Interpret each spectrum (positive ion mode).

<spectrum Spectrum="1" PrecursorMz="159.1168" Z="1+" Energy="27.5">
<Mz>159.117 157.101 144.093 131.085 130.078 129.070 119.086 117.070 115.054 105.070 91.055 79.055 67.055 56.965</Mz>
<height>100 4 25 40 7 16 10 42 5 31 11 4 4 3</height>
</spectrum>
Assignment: Ion formula C12H15+; adduct and structure open. Estimated probability 1.00.
Peak assignments: 159.117 C12H15+ precursor | 144.093 C11H12+• | 131.085 C10H11+ (C2H4 lost) | 130.078 C10H10+• | 129.070 C10H9+ (C2H6 lost) | 119.086 C9H11+ (C3H4 lost) | 117.070 C9H9+ (C3H6 lost) | 115.054 C9H7+ (C3H8 lost) | 105.070 C8H9+ (C4H6 lost) | 91.055 C7H7+ (C5H8 lost) | 79.055 C6H7+ (C6H8 lost) | 67.055 C5H7+ (C7H8 lost)

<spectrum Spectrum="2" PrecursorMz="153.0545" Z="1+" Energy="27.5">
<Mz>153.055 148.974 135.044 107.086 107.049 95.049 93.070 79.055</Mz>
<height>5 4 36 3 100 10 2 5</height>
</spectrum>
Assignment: Likely formula C8H8O3 ([M+H]+, ion C8H9O3+). Estimated probability 0.92.
Peak assignments: 153.055 C8H9O3+ precursor | 135.044 C8H7O2+ (H2O lost) | 107.049 C7H7O+ (CH2O2 lost) | 95.049 C6H7O+ (C2H2O2 lost) | 79.055 C6H7+ (C2H2O3 lost)

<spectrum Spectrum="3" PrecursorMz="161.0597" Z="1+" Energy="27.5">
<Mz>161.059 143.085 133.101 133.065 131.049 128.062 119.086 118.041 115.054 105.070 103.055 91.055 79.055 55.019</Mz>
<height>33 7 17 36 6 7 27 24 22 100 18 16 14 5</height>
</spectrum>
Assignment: Ion formula C10H9O2+; adduct and structure open. Estimated probability 1.00.
Peak assignments: 161.059 C10H9O2+ precursor | 133.065 C9H9O+ (CO lost) | 131.049 C9H7O+ (CH2O lost) | 118.041 C8H6O+• | 115.054 C9H7+ (CH2O2 lost) | 105.070 C8H9+ (C2O2 lost) | 103.055 C8H7+ (C2H2O2 lost) | 91.055 C7H7+ (C3H2O2 lost) | 79.055 C6H7+ (C4H2O2 lost) | 55.019 C3H3O+
Candidates, with the chance of each: 2-Methoxycinnamic acid, COc1ccccc1C=CC(=O)O as [M+H-H2O]+ 0.35 | 6-Methylcoumarin, Cc1ccc2oc(=O)ccc2c1 as [M+H]+ 0.03 | something else 0.62

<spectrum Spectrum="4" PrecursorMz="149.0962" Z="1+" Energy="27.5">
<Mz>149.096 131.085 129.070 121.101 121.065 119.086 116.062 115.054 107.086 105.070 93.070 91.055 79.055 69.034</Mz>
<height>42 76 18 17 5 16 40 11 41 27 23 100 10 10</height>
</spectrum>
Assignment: Ion formula C10H13O+; adduct and structure open. Estimated probability 1.00.
Peak assignments: 149.096 C10H13O+ precursor | 131.085 C10H11+ (H2O lost) | 121.101 C9H13+ (CO lost) | 121.065 C8H9O+ (C2H4 lost) | 119.086 C9H11+ (CH2O lost) | 116.062 C9H8+• | 115.054 C9H7+ (CH6O lost) | 107.086 C8H11+ (C2H2O lost) | 105.070 C8H9+ (C2H4O lost) | 93.070 C7H9+ (C3H4O lost) | 91.055 C7H7+ (C3H6O lost) | 79.055 C6H7+ (C4H6O lost) | 69.034 C4H5O+ (C6H8 lost)

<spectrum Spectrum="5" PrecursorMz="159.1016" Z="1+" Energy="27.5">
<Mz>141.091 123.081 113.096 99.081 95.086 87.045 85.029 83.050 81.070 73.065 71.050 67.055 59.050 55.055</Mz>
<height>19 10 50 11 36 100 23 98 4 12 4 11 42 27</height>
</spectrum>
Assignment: Likely formula C8H14O3 ([M+H]+, ion C8H15O3+). Estimated probability 0.86.
Peak assignments: 141.091 C8H13O2+ (H2O lost) | 123.081 C8H11O+ (2 H2O lost) | 113.096 C7H13O+ (CH2O2 lost) | 99.081 C6H11O+ (C2H4O2 lost) | 95.086 C7H11+ (CH2O2 + H2O lost) | 87.045 C4H7O2+ (C4H8O lost) | 85.029 C4H5O2+ (C4H10O lost) | 83.050 C5H7O+ (C3H8O2 lost) | 73.065 C4H9O+ (C4H6O2 lost) | 67.055 C5H7+ (C3H8O3 lost) | 59.050 C3H7O+ | 55.055 C4H7+

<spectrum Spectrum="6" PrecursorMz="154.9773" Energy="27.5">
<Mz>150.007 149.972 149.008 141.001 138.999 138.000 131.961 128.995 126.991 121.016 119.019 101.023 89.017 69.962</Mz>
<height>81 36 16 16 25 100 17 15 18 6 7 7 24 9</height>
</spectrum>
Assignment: Unknown.

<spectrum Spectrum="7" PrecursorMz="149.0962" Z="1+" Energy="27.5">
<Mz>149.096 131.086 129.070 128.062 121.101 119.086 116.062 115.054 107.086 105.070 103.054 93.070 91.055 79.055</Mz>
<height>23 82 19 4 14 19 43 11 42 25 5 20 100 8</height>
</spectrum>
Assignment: Ion formula C10H13O+; adduct and structure open. Estimated probability 1.00.
Peak assignments: 149.096 C10H13O+ precursor | 131.086 C10H11+ (H2O lost) | 121.101 C9H13+ (CO lost) | 119.086 C9H11+ (CH2O lost) | 116.062 C9H8+• | 115.054 C9H7+ (CH6O lost) | 107.086 C8H11+ (C2H2O lost) | 105.070 C8H9+ (C2H4O lost) | 103.054 C8H7+ (C2H6O lost) | 93.070 C7H9+ (C3H4O lost) | 91.055 C7H7+ (C3H6O lost) | 79.055 C6H7+ (C4H6O lost)

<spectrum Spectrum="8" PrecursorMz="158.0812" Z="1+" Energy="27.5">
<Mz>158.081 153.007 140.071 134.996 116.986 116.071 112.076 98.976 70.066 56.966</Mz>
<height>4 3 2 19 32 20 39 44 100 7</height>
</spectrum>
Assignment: Likely formula C7H11NO3 ([M+H]+, ion C7H12NO3+). Estimated probability 1.00.
Peak assignments: 158.081 C7H12NO3+ precursor | 116.071 C5H10NO2+ (C2H2O lost) | 112.076 C6H10NO+ (CH2O2 lost) | 70.066 C4H8N+ (C3H4O3 lost)
Candidates for C7H11NO3 [M+H]+, with the chance of each: N-acetylproline, CC(=O)N1CCCC1C(=O)O 0.48 | 2-acetamidopent-2-enoic acid, CCC=C(NC(C)=O)C(=O)O 0.03 | something else 0.49

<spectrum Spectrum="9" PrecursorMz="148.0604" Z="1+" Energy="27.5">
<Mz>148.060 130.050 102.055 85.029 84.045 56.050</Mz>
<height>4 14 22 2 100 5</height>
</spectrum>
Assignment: C5H9NO4, seen as [M+H]+. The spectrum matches glutamic acid, NC(CCC(=O)O)C(=O)O (MSI level 2).
Peak assignments: 148.060 C5H10NO4+ precursor | 130.050 C5H8NO3+ (H2O lost) | 102.055 C4H8NO2+ (CH2O2 lost) | 85.029 C4H5O2+ (CH5NO2 lost) | 84.045 C4H6NO+ (CH2O2 + H2O lost) | 56.050 C3H6N+ (C2H4O4 lost)

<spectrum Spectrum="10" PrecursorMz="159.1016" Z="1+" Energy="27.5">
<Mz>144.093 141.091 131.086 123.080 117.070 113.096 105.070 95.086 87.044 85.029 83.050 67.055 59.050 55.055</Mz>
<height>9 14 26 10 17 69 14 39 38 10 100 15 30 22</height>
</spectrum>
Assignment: Likely formula C8H14O3 ([M+H]+, ion C8H15O3+). Estimated probability 0.85.
Peak assignments: 141.091 C8H13O2+ (H2O lost) | 123.080 C8H11O+ (2 H2O lost) | 113.096 C7H13O+ (CH2O2 lost) | 105.070 C8H9+ (3 H2O lost) | 95.086 C7H11+ (CH2O2 + H2O lost) | 87.044 C4H7O2+ (C4H8O lost) | 85.029 C4H5O2+ (C4H10O lost) | 83.050 C5H7O+ (C3H8O2 lost) | 67.055 C5H7+ (C3H8O3 lost) | 59.050 C3H7O+ | 55.055 C4H7+

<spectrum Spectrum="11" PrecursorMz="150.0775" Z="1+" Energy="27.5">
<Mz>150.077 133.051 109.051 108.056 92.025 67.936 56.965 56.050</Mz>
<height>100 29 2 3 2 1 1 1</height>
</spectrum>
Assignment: Likely formula C6H7N5 ([M+H]+, ion C6H8N5+). Estimated probability 0.99.
Peak assignments: 150.077 C6H8N5+ precursor | 133.051 C6H5N4+ (NH3 lost) | 109.051 C4H5N4+ (C2H3N lost) | 108.056 C5H6N3+ (CH2N2 lost) | 92.025 C4H2N3+ (C2H6N2 lost)
Candidates for C6H7N5 [M+H]+, with the chance of each: 2-methyl-9H-purin-6-amine, Cc1nc(N)c2nc[nH]c2n1 0.13 | something else 0.87

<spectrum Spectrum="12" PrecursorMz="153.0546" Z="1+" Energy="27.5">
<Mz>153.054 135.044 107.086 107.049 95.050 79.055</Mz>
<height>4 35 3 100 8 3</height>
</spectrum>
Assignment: Likely formula C8H8O3 ([M+H]+, ion C8H9O3+). Estimated probability 0.92.
Peak assignments: 153.054 C8H9O3+ precursor | 135.044 C8H7O2+ (H2O lost) | 107.049 C7H7O+ (CH2O2 lost) | 95.050 C6H7O+ (C2H2O2 lost)

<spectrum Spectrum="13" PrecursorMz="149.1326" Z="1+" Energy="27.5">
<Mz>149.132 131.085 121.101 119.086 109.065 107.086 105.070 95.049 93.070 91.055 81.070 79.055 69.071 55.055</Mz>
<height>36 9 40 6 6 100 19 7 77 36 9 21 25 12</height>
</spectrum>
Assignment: Ion formula C11H17+; adduct and structure open. Estimated probability 1.00.
Peak assignments: 149.132 C11H17+ precursor | 121.101 C9H13+ (C2H4 lost) | 119.086 C9H11+ (C2H6 lost) | 107.086 C8H11+ (C3H6 lost) | 105.070 C8H9+ (C3H8 lost) | 93.070 C7H9+ (C4H8 lost) | 91.055 C7H7+ (C4H10 lost) | 81.070 C6H9+ (C5H8 lost) | 79.055 C6H7+ (C5H10 lost) | 69.071 C5H9+ (C6H8 lost) | 55.055 C4H7+ (C7H10 lost)

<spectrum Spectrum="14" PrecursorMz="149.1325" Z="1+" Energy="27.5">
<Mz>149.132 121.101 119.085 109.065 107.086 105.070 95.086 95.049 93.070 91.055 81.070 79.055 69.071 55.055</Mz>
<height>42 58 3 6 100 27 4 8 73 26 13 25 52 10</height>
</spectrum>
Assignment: Ion formula C11H17+; adduct and structure open. Estimated probability 1.00.
Peak assignments: 149.132 C11H17+ precursor | 121.101 C9H13+ (C2H4 lost) | 107.086 C8H11+ (C3H6 lost) | 105.070 C8H9+ (C3H8 lost) | 93.070 C7H9+ (C4H8 lost) | 91.055 C7H7+ (C4H10 lost) | 81.070 C6H9+ (C5H8 lost) | 79.055 C6H7+ (C5H10 lost) | 69.071 C5H9+ (C6H8 lost) | 55.055 C4H7+ (C7H10 lost)

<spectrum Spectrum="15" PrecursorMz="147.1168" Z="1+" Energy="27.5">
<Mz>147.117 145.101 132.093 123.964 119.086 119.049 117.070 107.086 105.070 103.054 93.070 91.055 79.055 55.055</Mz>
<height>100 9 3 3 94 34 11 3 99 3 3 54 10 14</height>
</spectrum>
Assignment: Ion formula C11H15+; adduct and structure open. Estimated probability 1.00.
Peak assignments: 147.117 C11H15+ precursor | 119.086 C9H11+ (C2H4 lost) | 117.070 C9H9+ (C2H6 lost) | 105.070 C8H9+ (C3H6 lost) | 91.055 C7H7+ (C4H8 lost) | 79.055 C6H7+ (C5H8 lost) | 55.055 C4H7+ (C7H8 lost)

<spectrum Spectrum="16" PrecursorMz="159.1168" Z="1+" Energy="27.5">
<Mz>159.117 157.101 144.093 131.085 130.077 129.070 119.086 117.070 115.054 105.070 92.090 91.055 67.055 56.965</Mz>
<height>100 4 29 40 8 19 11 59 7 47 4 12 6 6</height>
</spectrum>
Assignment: Ion formula C12H15+; adduct and structure open. Estimated probability 1.00.
Peak assignments: 159.117 C12H15+ precursor | 144.093 C11H12+• | 131.085 C10H11+ (C2H4 lost) | 130.077 C10H10+• | 129.070 C10H9+ (C2H6 lost) | 119.086 C9H11+ (C3H4 lost) | 117.070 C9H9+ (C3H6 lost) | 115.054 C9H7+ (C3H8 lost) | 105.070 C8H9+ (C4H6 lost) | 91.055 C7H7+ (C5H8 lost) | 67.055 C5H7+ (C7H8 lost)

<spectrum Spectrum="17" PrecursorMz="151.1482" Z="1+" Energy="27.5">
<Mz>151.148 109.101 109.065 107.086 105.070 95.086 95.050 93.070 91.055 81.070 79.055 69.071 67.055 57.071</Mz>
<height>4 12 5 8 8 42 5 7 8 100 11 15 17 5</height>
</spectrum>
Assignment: Ion formula C11H19+; adduct and structure open. Estimated probability 1.00.
Peak assignments: 151.148 C11H19+ precursor | 109.101 C8H13+ (C3H6 lost) | 107.086 C8H11+ (C3H8 lost) | 95.086 C7H11+ (C4H8 lost) | 93.070 C7H9+ (C4H10 lost) | 81.070 C6H9+ (C5H10 lost) | 79.055 C6H7+ (C5H12 lost) | 69.071 C5H9+ (C6H10 lost) | 67.055 C5H7+ (C6H12 lost) | 57.071 C4H9+ (C7H10 lost)

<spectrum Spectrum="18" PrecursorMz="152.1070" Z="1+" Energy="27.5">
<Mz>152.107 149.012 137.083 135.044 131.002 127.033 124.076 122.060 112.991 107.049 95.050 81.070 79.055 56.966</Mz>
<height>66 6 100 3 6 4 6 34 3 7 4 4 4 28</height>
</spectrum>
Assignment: Likely formula C9H13NO ([M+H]+, ion C9H14NO+). Estimated probability 0.94.
Peak assignments: 152.107 C9H14NO+ precursor | 137.083 C8H11NO+• | 124.076 C7H10NO+ (C2H4 lost) | 122.060 C7H8NO+ (C2H6 lost) | 107.049 C7H7O+ (C2H7N lost)

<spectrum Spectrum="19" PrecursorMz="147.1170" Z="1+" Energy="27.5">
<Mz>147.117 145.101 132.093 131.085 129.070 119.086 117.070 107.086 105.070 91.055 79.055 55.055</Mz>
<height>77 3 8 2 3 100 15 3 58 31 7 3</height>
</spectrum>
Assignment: Ion formula C11H15+; adduct and structure open. Estimated probability 1.00.
Peak assignments: 147.117 C11H15+ precursor | 119.086 C9H11+ (C2H4 lost) | 117.070 C9H9+ (C2H6 lost) | 105.070 C8H9+ (C3H6 lost) | 91.055 C7H7+ (C4H8 lost) | 79.055 C6H7+ (C5H8 lost)

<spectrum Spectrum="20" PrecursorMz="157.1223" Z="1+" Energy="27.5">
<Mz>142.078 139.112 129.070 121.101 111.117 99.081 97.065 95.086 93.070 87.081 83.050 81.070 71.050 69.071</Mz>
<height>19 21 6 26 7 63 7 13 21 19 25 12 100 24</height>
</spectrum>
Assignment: Likely formula C9H16O2 ([M+H]+, ion C9H17O2+). Estimated probability 0.94.
Peak assignments: 139.112 C9H15O+ (H2O lost) | 121.101 C9H13+ (2 H2O lost) | 111.117 C8H15+ (CH2O2 lost) | 99.081 C6H11O+ (C3H6O lost) | 97.065 C6H9O+ (C3H8O lost) | 95.086 C7H11+ (C2H6O2 lost) | 93.070 C7H9+ (C2H8O2 lost) | 87.081 C5H11O+ (C4H6O lost) | 83.050 C5H7O+ (C4H10O lost) | 81.070 C6H9+ (C3H8O2 lost) | 71.050 C4H7O+ (C5H10O lost) | 69.071 C5H9+ (C4H8O2 lost)
Candidates for C9H16O2 [M+H]+, with the chance of each: 7-methyloctane-2,6-dione, CC(=O)CCCC(=O)C(C)C 0.12 | 6-hydroxy-2,6-dimethylhept-4-en-3-one, CC(C)C(=O)C=CC(C)(C)O 0.07 | 5-hydroxy-2,6-dimethylhept-4-en-3-one, CC(C)C(=O)C=C(O)C(C)C 0.04 | 7-hydroxy-7-methyloct-5-en-4-one, CCCC(=O)C=CC(C)(C)O 0.04 | something else 0.73

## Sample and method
Species named by the depositors: Illicium henryi
Acquired on: Q Exactive
Title: Reference metabolome of Illicium henryi, several tissues, redundant spectra removed
